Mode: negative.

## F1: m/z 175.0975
175.0977 999 C8H15O4- precursor
156.9437 19
154.9475 34
132.9821 156
116.9286 14
101.0245 334 C4H5O3- loss of C4H10O
78.9592 20
75.0088 52 C2H3O3- loss of C6H12O
73.0660 53 C4H9O- loss of C4H6O3
72.9932 125 C2HO3- loss of C6H14O
71.0503 99 C4H7O- loss of C4H8O3
59.0139 269 C2H3O2- loss of C6H12O2
57.0346 14 C3H5O- loss of C5H10O3
What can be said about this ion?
C8H15O4-; most likely C8H16O4 as [M-H]-. No structure assigned. (p = 0.98).
Possible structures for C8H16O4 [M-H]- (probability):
- (2-butoxyethoxy)acetic acid, CCCCOCCOCC(=O)O, p=0.36
- 2-[2-(2-methylpropoxy)ethoxy]acetic acid, CC(C)COCCOCC(=O)O, p=0.10
- something else, p=0.54

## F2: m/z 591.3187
591.3185 564 C33H43N4O6- precursor
547.3287 999 C32H43N4O4- loss of CO2
508.9276 46
503.3389 81 C31H43N4O2- loss of C2O4
500.7444 25
466.9160 102
424.9064 63
423.2505 28
422.2452 107 C25H32N3O3- loss of C8H11NO3
378.2554 260 C24H32N3O-
300.9990 28
291.1720 343 C16H23N2O3-
289.1559 123 C16H21N2O3-
287.1414 32
259.1813 113 C16H23N2O-
257.1662 110 C16H21N2O-
253.1721 124 C17H21N2-
247.1819 70 C15H23N2O-
245.1664 285 C15H21N2O-
243.1501 119 C15H19N2O-
180.9812 48
164.0721 75 C9H10NO2-
141.0171 43
134.0978 62 C9H12N-
124.0769 335 C7H10NO-
120.0820 264 C8H10N-
59.0139 72 C2H3O2-
52.0564 24
What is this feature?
C33H43N4O6-; most likely C33H44N4O6 as [M-H]-. No structure assigned. Likely class: Tetrapyrroles and derivatives. (p = 0.98).
Possible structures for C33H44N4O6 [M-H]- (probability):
- Urobilinogen, CCC1=C(C)C(Cc2[nH]c(Cc3[nH]c(CC4NC(=O)C(C)=C4CC)c(C)c3CCC(=O)O)c(CCC(=O)O)c2C)NC1=O, p=0.30
- something else, p=0.70

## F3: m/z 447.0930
289.3410 143
283.0519 152
283.0296 195
282.9483 454
271.0618 801 C15H11O5- loss of C6H8O6
201.0257 999 C4H9O9-
200.9454 583
193.0358 156 C6H9O7-
182.0735 158 C13H10O-•
151.0042 146
141.0170 225
118.9696 872
113.0246 487 C5H5O3-
87.0090 232 C3H3O3-
85.0295 243 C4H5O2-
59.0140 418 C2H3O2-
What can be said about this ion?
C21H19O11-; most likely C21H20O11 as [M-H]-. No structure assigned. (p = 0.92).
Possible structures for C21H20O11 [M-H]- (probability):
- O=C1CC(c2ccc(O)cc2)Oc2cc(OC3OC(C(=O)O)C(O)C(O)C3O)cc(O)c21, p=0.35
- O=C(O)C1OC(Oc2ccc(C3C=Cc4c(O)cc(O)cc4O3)cc2O)C(O)C(O)C1O, p=0.09
- something else, p=0.56

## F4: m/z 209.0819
209.0820 999 C11H13O4- precursor
191.0714 12 C11H11O3- loss of H2O
188.9979 6
184.9212 5
166.9105 11
165.0921 27 C10H13O2- loss of CO2
164.9415 11
150.0688 50 C9H10O2-•
149.0609 43 C9H9O2- loss of C2H4O2
145.0085 10
142.9928 6
137.0973 6 C9H13O- loss of C2O3
133.0660 11 C9H9O- loss of C2H4O3
127.0151 14
127.0013 5
121.0295 8 C7H5O2- loss of C4H8O2
96.9602 6
92.9957 11
59.0139 11 C2H3O2- loss of C9H10O2
57.0346 5 C3H5O- loss of C8H8O3
Identity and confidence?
The ion is C11H13O4-. (p = 1.00).

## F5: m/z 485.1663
485.1665 800 C22H29O12- precursor
309.1344 393 C16H21O6- loss of C6H8O6
308.1267 34
277.1081 63
265.1448 147 C15H21O4-
250.1212 203
235.0976 54
233.1184 273
218.0949 105
215.1081 32
182.0585 87
176.9884 32
175.0249 405 C6H7O6-
165.0560 42
129.0195 65 C5H5O4-
117.0194 74 C4H5O4-
115.0037 42
113.0245 999 C5H5O3-
103.0037 95 C3H3O4-
99.0089 166 C4H3O3-
95.0139 128 C5H3O2-
89.0245 39
87.0088 67 C3H3O3-
85.0296 314 C4H5O2-
75.0088 95 C2H3O3-
71.0139 153 C3H3O2-
59.0139 271 C2H3O2-
53.9080 30
What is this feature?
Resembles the [M-H]- spectrum of alpha-CEHC glucuronide (Cc1c(C)c2c(c(C)c1OC1OC(C(=O)O)C(O)C(O)C1O)CCC(C)(CCC(=O)O)O2, m/z 453.1766); the precursor differs by +O2. (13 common, 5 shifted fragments) Likely C22H30O12, observed as [M-H]-. Treat the relationship as a lead only.

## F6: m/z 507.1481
507.1480 999 C22H28NaO12- precursor
497.1308 33
405.2790 42
331.1163 834 C16H20NaO6- loss of C6H8O6
316.0929 629 C15H17NaO6-•
315.0845 72 C15H16NaO6- loss of C7H12O6
301.0691 190 C14H14NaO6-
283.8127 34
266.2126 41
260.9965 63
260.9653 76
258.9916 57 C3H8NaO12-
219.9039 35
217.0032 51
197.9491 43
176.9882 145 CH5O10-
175.0250 49 C6H7O6-
113.0243 79 C5H5O3-
93.9648 35
71.9098 38
71.0139 43 C3H3O2-
70.9144 34
59.0140 57 C2H3O2-
56.8909 35
Identity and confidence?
C22H28NaO12-; most likely C22H30O12 as [M+Na-2H]-. No structure assigned. Another ion of the same compound would help confirm this. (p = 0.91).

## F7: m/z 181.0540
181.0541 999 C6H13O4S- precursor
121.0296 20
96.9602 544 HO4S- loss of C6H12
Best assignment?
The ion is C6H13O4S-. Likely class: Organic sulfuric acids and derivatives. (p = 0.96).

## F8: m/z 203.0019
203.0020 999 C7H7O5S- precursor
123.0452 610 C7H7O2- loss of SO3
121.0296 68 C7H5O2- loss of H2O3S
80.9652 32 HO3S- loss of C7H6O2
79.9574 125
Annotation?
C7H7O5S-; most likely C7H8O5S as [M-H]-. No structure assigned. Likely class: Organic sulfuric acids and derivatives. (p = 1.00).

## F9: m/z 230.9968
230.9969 424 C8H7O6S- precursor
151.0401 999 C8H7O3- loss of SO3
110.9759 22
Which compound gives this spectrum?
C8H7O6S-; most likely C8H8O6S as [M-H]-. No structure assigned. (p = 0.97).
Possible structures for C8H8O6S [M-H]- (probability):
- methyl-4-hydroxybenzoate O-sulfate, COC(=O)c1ccc(OS(=O)(=O)O)cc1, p=0.49
- Vanillin-4-sulfate, COc1cc(C=O)ccc1OS(=O)(=O)O, p=0.04
- COC(=O)c1cccc(OS(=O)(=O)O)c1 (in silico), p=0.03
- something else, p=0.44

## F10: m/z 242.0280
242.0283 413 C13H8NO2S- precursor
194.0612 999 C13H8NO- loss of OS
172.0491 41
168.0431 37
162.0561 166
162.0198 116
160.0406 169 C9H6NO2- loss of C4H2S
116.0508 69
98.9395 40
79.9575 70
61.9883 48
59.0139 135
Annotation?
Ion C13H8NO2S-; neutral C13H9NO2S, RDBE 10; structure open.

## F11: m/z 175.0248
156.9439 98
154.9475 126
132.9820 531
131.0696 160
130.0666 20
116.9287 61
113.0246 225 C5H5O3- loss of CH2O3
101.0245 37
95.0139 36
85.0296 116 C4H5O2- loss of C2H2O4
78.9592 83
59.0139 999 C2H3O2- loss of C4H4O4
What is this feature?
C6H7O6-; most likely C6H8O6 as [M-H]-. No structure assigned. (p = 0.97).

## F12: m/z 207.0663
207.0663 999 C11H11O4- precursor
200.2085 6
192.0431 29 C10H8O4-•
189.0559 6 C11H9O3- loss of H2O
187.0010 6
179.0713 18 C10H11O3- loss of CO
164.8955 34
163.0766 51 C10H11O2- loss of CO2
149.0609 135 C9H9O2- loss of C2H2O2
148.0531 15 C9H8O2-•
147.0458 6 C9H7O2- loss of C2H4O2
147.0063 8
137.0249 6 C7H5O3- loss of C4H6O
133.0661 93 C9H9O- loss of C2H2O3
131.0504 65 C9H7O- loss of C2H4O3
118.0428 9
115.9796 6
105.0711 20 C8H9- loss of C3H2O4
105.0340 5
103.0554 92 C8H7- loss of C3H4O4
101.0964 6
61.9884 18
61.8920 6
59.0139 15 C2H3O2- loss of C9H8O2
Annotation?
The ion is C11H11O4-. Likely class: Cinnamic acids and derivatives. (p = 1.00).

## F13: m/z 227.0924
227.0927 544 C11H15O5- precursor
209.1187 28
209.0821 58 C11H13O4- loss of H2O
183.1027 145 C10H15O3- loss of CO2
166.9938 29
165.0926 37
162.9991 107
147.0452 21
145.0621 23
142.9927 158
139.1130 999 C9H15O- loss of C2O4
83.0252 73
59.0139 54 C2H3O2- loss of C9H12O3
57.0348 25
Annotation?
C11H15O5-; most likely C11H16O5 as [M-H]-. No structure assigned. (p = 0.95).
Possible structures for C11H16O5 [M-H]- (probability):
- CC1=CC(=O)OC1(O)CCC(C)CC(=O)O, p=0.06
- something else, p=0.94

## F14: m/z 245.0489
245.0489 999 C10H13O5S- precursor
227.1293 7
173.0822 7
165.0921 242 C10H13O2- loss of SO3
87.0089 7
80.9652 129 HO3S- loss of C10H12O2
79.9574 71
59.0139 9
Which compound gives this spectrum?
C10H13O5S-; most likely C10H14O5S as [M-H]-. No structure assigned. Likely class: Organic sulfuric acids and derivatives. (p = 1.00).
Possible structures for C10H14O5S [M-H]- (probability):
- (3-tert-butyl-4-hydroxyphenyl) hydrogen sulfate, CC(C)(C)c1cc(OS(=O)(=O)O)ccc1O, p=0.41
- (2-tert-butyl-4-hydroxyphenyl) hydrogen sulfate, CC(C)(C)c1cc(O)ccc1OS(=O)(=O)O (in silico), p=0.06
- something else, p=0.53

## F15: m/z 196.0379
196.0380 999 C10H7NNaO2- precursor
181.0017 29
161.0482 23
130.0664 18
129.0585 836 C9H7N-•
96.9600 36
61.9884 22
Which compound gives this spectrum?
C10H7NNaO2-; most likely C10H9NO2 as [M+Na-2H]-. No structure assigned. Another ion of the same compound would help confirm this. (p = 0.91).

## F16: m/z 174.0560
174.0561 420 C10H8NO2- precursor
130.0663 999 C9H8N- loss of CO2
128.0507 36
61.9884 21
What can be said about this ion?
The ion is C10H8NO2-. (p = 1.00).

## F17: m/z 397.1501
397.1509 182 C19H25O9- precursor
279.0192 20
239.0038 80
221.1184 33
217.0032 21
193.0354 52 C6H9O7-
177.1286 146 C12H17O-
176.9884 35
175.0249 335 C6H7O6-
157.0142 36
133.0144 168 C4H5O5-
131.0352 53 C5H7O4-
129.0195 21
121.0295 27
115.0038 58 C4H3O4-
113.0245 999 C5H5O3-
103.0038 29
101.0246 27
95.0139 77 C5H3O2-
89.0245 78 C3H5O3-
85.0296 240 C4H5O2-
72.9932 151 C2HO3-
71.0139 143 C3H3O2-
59.0139 110 C2H3O2-
57.0346 24
Identity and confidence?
C19H25O9-; most likely C19H26O9 as [M-H]-. No structure assigned. (p = 0.97).
Possible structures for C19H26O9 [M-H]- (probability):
- COc1ccc(CC(OC2OC(C(=O)O)C(O)C(O)C2O)C(=O)C(C)C)cc1, p=0.06
- CC(C(=O)OC1OC(C(=O)O)C(O)C(O)C1O)c1ccc(C(O)C(C)C)cc1 (in silico), p=0.05
- something else, p=0.89

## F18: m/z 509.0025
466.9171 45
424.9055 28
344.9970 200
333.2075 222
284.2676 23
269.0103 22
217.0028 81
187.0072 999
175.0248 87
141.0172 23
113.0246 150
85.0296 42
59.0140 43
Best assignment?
Unassigned.

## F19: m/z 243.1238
243.1239 999 C12H19O5- precursor
227.0038 15
225.1134 189 C12H17O4- loss of H2O
225.0248 131
223.0288 24
222.9823 18
207.1020 32 C12H15O3- loss of 2 H2O
199.1340 609 C11H19O3- loss of CO2
197.1180 13
183.1027 213 C10H15O3- loss of C2H4O2
181.1234 179 C11H17O2- loss of CH2O3
163.0766 22
163.0404 32 C9H7O3- loss of C3H12O2
161.0106 15
151.0064 12
143.0716 41 C7H11O3- loss of C5H8O2
129.0558 21
113.0606 15
112.9858 15
99.0090 19
79.9573 14
59.0139 99 C2H3O2- loss of C10H16O3
What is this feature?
The ion is C12H19O5-. (p = 1.00).

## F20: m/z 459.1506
376.9919 31
376.9079 25
294.9626 370
283.1187 237 C14H19O6- loss of C6H8O6
239.1289 181 C13H19O4-
219.0083 33
217.0034 40
193.0355 79 C6H9O7-
176.9885 34
175.0249 410 C6H7O6-
157.0148 25
152.9959 104
136.9733 37
131.0352 42 C5H7O4-
113.0245 999 C5H5O3-
103.0038 37
95.0140 63 C5H3O2-
85.0296 200 C4H5O2-
78.9593 33
72.9932 45 C2HO3-
71.0140 33
59.0139 80 C2H3O2-
Annotation?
The ion is C20H27O12-. (p = 1.00).

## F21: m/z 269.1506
269.1511 999 C13H21N2O4- precursor
251.1403 126 C13H19N2O3- loss of H2O
226.9317 15
225.1611 53 C12H21N2O2- loss of CO2
207.1504 203 C12H19N2O- loss of CH2O3
187.0073 174
145.0620 583 C5H9N2O3- loss of C8H12O
140.1083 71 C8H14NO- loss of C5H7NO3
128.0355 48 C5H6NO3- loss of C8H15NO
127.0515 321 C5H7N2O2- loss of C8H14O2
109.0407 16
107.0505 16
101.0721 30 C4H9N2O- loss of C9H12O3
Which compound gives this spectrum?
The ion is C13H21N2O4-. Likely class: Carboxylic acids and derivatives. (p = 1.00).

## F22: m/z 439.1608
439.1613 999 C21H27O10- precursor
421.1495 21 C21H25O9- loss of H2O
420.9582 26
377.1605 25 C20H25O7- loss of CH2O3
356.9579 17
274.9627 28
274.9510 29
263.1289 187 C15H19O4- loss of C6H8O6
262.1210 76 C15H18O4-•
219.1391 196 C14H19O2-
218.1314 97 C14H18O2-•
217.0031 95
210.9595 23
192.9587 258
176.9882 44 CH5O10-
175.0249 118 C6H7O6-
129.0195 25 C5H5O4-
117.0194 45 C4H5O4-
113.0245 446 C5H5O3-
103.0038 21 C3H3O4-
99.0088 56 C4H3O3-
95.0140 38 C5H3O2-
89.0245 16
87.0089 40 C3H3O3-
85.0296 126 C4H5O2-
75.0088 85 C2H3O3-
71.0139 58 C3H3O2-
59.0139 121 C2H3O2-
Annotation?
C21H27O10-; most likely C21H28O10 as [M-H]-. No structure assigned. (p = 0.95).
